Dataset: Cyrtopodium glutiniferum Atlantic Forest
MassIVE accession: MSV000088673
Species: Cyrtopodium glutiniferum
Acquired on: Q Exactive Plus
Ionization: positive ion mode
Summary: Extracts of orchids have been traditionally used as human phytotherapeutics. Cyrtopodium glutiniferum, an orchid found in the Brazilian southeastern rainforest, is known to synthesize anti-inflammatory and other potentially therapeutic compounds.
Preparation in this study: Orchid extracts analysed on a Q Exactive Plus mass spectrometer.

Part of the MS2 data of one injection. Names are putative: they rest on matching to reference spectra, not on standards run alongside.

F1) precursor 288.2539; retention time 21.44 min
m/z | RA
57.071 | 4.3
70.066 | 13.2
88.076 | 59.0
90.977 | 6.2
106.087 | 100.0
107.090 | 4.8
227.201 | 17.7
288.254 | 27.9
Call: Neutral formula C16H33NO3 ([M+H]+); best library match Lauryl diethanolamide, SMILES C(CO)N(CCO)C(=O)CCCCCCCCCCC. Chain, branch and double-bond positions are not determined. Compound class: Lipids and lipid-like molecules / Fatty Acyls.
Annotated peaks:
288.254 precursor
227.201 C14H27O2+
106.087 C4H12NO2+
88.076 C4H10NO+
70.066 C4H8N+
57.071 C4H9+

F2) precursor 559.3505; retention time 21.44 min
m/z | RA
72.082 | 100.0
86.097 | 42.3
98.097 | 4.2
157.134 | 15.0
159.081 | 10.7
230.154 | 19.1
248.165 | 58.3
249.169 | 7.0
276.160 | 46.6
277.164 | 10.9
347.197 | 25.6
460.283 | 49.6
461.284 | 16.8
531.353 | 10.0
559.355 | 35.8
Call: Ion C30H47N4O6+, likely [M+H]+ of C30H46N4O6; structure open. Class: Peptidomimetics. (p = 0.98).
Annotated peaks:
559.355 precursor
460.283 C25H38N3O5+
276.160 C16H22NO3+
248.165 C15H22NO2+
230.154 C15H20NO+
159.081 C11H11O+
157.134 C8H17N2O+
98.097 C6H12N+
86.097 C5H12N+
72.082 C4H10N+

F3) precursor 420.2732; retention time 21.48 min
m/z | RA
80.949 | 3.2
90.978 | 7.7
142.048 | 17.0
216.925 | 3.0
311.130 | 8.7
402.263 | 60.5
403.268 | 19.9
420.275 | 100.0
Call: Ion C22H39NNaO5+, likely [M+Na]+ of C22H39NO5; structure open. (p = 0.98).
Annotated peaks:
420.275 precursor
402.263 C22H37NNaO4+
142.048 C4H9NNaO3+

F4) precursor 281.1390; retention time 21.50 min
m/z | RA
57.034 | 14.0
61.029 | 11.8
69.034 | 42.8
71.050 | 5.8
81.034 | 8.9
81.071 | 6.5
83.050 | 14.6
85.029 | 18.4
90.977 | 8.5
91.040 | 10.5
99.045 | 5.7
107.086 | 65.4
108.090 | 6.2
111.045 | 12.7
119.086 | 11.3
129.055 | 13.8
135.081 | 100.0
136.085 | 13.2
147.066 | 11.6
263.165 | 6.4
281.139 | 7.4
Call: Ion formula C15H21O5+; adduct and structure open. (p = 1.00).
Possible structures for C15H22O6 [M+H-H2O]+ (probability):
Cc1ccc(C2OC(CO)C(O)C(C(O)CO)O2)cc1C 0.27
Cc1ccc(C2OCC(O)C(C(O)C(O)CO)O2)cc1C 0.09
Cc1ccc(C2OCC(O)C(C(O)C(O)CO)O2)c(C)c1 0.07
none of these 0.57
Annotated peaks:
281.139 precursor
147.066 C6H11O4+
135.081 C9H11O+
129.055 C6H9O3+
119.086 C9H11+
111.045 C6H7O2+
107.086 C8H11+
99.045 C5H7O2+
91.040 C3H7O3+
85.029 C4H5O2+
83.050 C5H7O+
81.071 C6H9+
81.034 C5H5O+
71.050 C4H7O+
69.034 C4H5O+
61.029 C2H5O2+
57.034 C3H5O+

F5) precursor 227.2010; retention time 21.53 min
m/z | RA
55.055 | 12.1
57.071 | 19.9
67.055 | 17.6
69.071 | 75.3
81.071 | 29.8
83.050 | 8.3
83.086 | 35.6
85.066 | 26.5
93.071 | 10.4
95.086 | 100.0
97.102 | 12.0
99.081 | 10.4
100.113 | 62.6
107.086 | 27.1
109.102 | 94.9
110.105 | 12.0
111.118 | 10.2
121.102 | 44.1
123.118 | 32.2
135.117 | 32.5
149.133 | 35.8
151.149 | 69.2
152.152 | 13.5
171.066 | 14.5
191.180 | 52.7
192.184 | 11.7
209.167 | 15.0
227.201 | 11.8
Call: Ion C14H27O2+, likely [M+H]+ of C14H26O2; structure open. (p = 0.93).
Annotated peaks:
227.201 precursor
191.180 C14H23+
151.149 C11H19+
149.133 C11H17+
123.118 C9H15+
121.102 C9H13+
111.118 C8H15+
109.102 C8H13+
107.086 C8H11+
99.081 C6H11O+
97.102 C7H13+
95.086 C7H11+
93.071 C7H9+
85.066 C5H9O+
83.086 C6H11+
83.050 C5H7O+
81.071 C6H9+
69.071 C5H9+
67.055 C5H7+
57.071 C4H9+
55.055 C4H7+

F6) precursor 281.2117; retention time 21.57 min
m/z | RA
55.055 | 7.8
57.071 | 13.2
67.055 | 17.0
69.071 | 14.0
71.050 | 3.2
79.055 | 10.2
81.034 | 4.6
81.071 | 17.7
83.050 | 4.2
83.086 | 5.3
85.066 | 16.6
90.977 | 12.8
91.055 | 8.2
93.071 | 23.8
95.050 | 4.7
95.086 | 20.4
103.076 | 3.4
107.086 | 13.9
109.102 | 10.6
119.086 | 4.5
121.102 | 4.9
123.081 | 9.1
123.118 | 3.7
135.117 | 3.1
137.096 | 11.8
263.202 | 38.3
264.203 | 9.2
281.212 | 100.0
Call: Level 3: related to FA 18:3;O, with -CH2 (-14.0157 Da). That gives C17H28O3 ([M+H]+). Treat the relationship as a lead only.
Annotated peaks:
281.212 precursor
263.202 C17H27O2+
137.096 C9H13O+
135.117 C10H15+
123.118 C9H15+
123.081 C8H11O+
121.102 C9H13+
119.086 C9H11+
109.102 C8H13+
107.086 C8H11+
95.086 C7H11+
95.050 C6H7O+
93.071 C7H9+
91.055 C7H7+
85.066 C5H9O+
83.086 C6H11+
83.050 C5H7O+
81.071 C6H9+
81.034 C5H5O+
79.055 C6H7+
71.050 C4H7O+
69.071 C5H9+
67.055 C5H7+
57.071 C4H9+
55.055 C4H7+

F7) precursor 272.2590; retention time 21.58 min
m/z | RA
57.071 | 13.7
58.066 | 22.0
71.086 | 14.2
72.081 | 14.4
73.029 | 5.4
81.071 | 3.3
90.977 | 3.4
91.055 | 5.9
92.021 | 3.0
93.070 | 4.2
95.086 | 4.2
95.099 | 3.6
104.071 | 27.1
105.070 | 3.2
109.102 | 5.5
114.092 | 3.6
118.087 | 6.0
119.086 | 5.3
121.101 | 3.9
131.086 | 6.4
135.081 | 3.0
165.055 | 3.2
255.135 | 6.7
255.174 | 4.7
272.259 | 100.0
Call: Ion C16H34NO2+, likely [M+H]+ of C16H33NO2; structure open. Class: Carboxylic acids and derivatives. (p = 0.91).
Possible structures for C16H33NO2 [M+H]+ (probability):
2-(Dodecyldimethylammonio)acetate, CCCCCCCCCCCC[N+](C)(C)CC(=O)[O-] 0.30
none of these 0.70
Annotated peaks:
272.259 precursor
121.101 C9H13+
119.086 C9H11+
118.087 C5H12NO2+
114.092 C6H12NO+
109.102 C8H13+
105.070 C8H9+
104.071 C4H10NO2+
95.086 C7H11+
93.070 C7H9+
91.055 C7H7+
81.071 C6H9+
73.029 C3H5O2+
72.081 C4H10N+
71.086 C5H11+
58.066 C3H8N+
57.071 C4H9+

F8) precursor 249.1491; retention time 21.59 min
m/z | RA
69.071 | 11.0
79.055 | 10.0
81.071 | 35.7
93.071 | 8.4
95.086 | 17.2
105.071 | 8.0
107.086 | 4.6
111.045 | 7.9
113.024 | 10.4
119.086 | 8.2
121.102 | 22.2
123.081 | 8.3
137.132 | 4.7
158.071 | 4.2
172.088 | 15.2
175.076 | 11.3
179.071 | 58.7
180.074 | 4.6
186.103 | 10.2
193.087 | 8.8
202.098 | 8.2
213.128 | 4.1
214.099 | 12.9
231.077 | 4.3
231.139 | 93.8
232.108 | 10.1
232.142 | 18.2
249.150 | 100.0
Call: Ion formula C15H21O3+; adduct and structure open. (p = 1.00).
Annotated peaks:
249.150 precursor
231.139 C15H19O2+
213.128 C15H17O+
193.087 C11H13O3+
179.071 C10H11O3+
175.076 C11H11O2+
137.132 C10H17+
123.081 C8H11O+
121.102 C9H13+
119.086 C9H11+
113.024 C5H5O3+
111.045 C6H7O2+
107.086 C8H11+
105.071 C8H9+
95.086 C7H11+
93.071 C7H9+
81.071 C6H9+
79.055 C6H7+
69.071 C5H9+

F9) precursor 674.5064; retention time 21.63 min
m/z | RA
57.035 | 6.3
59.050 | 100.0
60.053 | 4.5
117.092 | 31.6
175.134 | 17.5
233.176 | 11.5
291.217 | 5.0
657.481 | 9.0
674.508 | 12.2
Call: Best structure, with high confidence: PPG (11), CC(O)COC(C)COC(C)COC(C)COC(C)COC(C)COC(C)COC(C)COC(C)COC(C)COC(C)CO (C33H68O12, [M+NH4]+). Class: Organooxygen compounds. (p = 0.94).
Possible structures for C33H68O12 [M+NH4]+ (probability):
PPG (11), CC(O)COC(C)COC(C)COC(C)COC(C)COC(C)COC(C)COC(C)COC(C)COC(C)COC(C)CO 0.94
none of these 0.06
Annotated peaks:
674.508 precursor
657.481 C33H69O12+
233.176 C12H25O4+
175.134 C9H19O3+
117.092 C6H13O2+
59.050 C3H7O+
57.035 C3H5O+

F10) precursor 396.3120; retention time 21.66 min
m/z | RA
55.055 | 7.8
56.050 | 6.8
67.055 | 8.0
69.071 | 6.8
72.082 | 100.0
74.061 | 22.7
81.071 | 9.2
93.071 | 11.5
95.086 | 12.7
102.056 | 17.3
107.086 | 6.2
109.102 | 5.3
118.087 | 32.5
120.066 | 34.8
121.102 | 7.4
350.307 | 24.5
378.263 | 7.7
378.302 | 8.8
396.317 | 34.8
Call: Ion formula C23H42NO4+; adduct and structure open. Class: Carboxylic acids and derivatives. (p = 1.00).
Annotated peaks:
396.317 precursor
378.302 C23H40NO3+
350.307 C22H40NO2+
121.102 C9H13+
120.066 C4H10NO3+
118.087 C5H12NO2+
109.102 C8H13+
107.086 C8H11+
102.056 C4H8NO2+
95.086 C7H11+
93.071 C7H9+
81.071 C6H9+
74.061 C3H8NO+
72.082 C4H10N+
69.071 C5H9+
67.055 C5H7+
56.050 C3H6N+
55.055 C4H7+

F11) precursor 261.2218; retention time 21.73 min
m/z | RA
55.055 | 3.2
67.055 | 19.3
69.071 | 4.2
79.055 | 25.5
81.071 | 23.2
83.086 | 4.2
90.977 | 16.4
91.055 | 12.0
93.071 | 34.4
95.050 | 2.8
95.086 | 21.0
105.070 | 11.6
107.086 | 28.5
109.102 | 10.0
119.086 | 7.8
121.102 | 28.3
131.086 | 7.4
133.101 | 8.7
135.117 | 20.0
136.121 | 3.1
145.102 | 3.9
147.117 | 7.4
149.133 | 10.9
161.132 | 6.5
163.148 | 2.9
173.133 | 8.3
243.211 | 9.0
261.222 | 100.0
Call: Ion formula C18H29O+; adduct and structure open. (p = 1.00).
Annotated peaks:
261.222 precursor
243.211 C18H27+
173.133 C13H17+
163.148 C12H19+
149.133 C11H17+
147.117 C11H15+
145.102 C11H13+
135.117 C10H15+
133.101 C10H13+
131.086 C10H11+
121.102 C9H13+
119.086 C9H11+
109.102 C8H13+
107.086 C8H11+
105.070 C8H9+
95.086 C7H11+
95.050 C6H7O+
93.071 C7H9+
91.055 C7H7+
83.086 C6H11+
81.071 C6H9+
79.055 C6H7+
69.071 C5H9+
67.055 C5H7+
55.055 C4H7+

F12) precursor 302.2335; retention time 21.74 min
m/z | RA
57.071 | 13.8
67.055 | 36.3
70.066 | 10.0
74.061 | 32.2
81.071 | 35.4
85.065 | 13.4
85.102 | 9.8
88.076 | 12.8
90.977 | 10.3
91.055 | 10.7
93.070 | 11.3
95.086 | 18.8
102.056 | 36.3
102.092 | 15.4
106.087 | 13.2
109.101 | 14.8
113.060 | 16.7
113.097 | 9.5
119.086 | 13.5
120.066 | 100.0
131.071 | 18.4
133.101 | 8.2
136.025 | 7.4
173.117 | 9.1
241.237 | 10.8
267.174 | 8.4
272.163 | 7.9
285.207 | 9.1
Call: Ion formula C16H32NO4+; adduct and structure open. (p = 0.99).
Possible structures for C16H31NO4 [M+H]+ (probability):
Thr-C12:0, CCCCCCCCCCCC(=O)NC(C(=O)O)C(C)O 0.15
none of these 0.85
Annotated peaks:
285.207 C16H29O4+
173.117 C9H17O3+
133.101 C10H13+
131.071 C6H11O3+
120.066 C4H10NO3+
119.086 C9H11+
113.097 C7H13O+
113.060 C6H9O2+
109.101 C8H13+
106.087 C4H12NO2+
102.092 C5H12NO+
102.056 C4H8NO2+
95.086 C7H11+
93.070 C7H9+
91.055 C7H7+
88.076 C4H10NO+
85.102 C6H13+
85.065 C5H9O+
81.071 C6H9+
74.061 C3H8NO+
70.066 C4H8N+
67.055 C5H7+
57.071 C4H9+
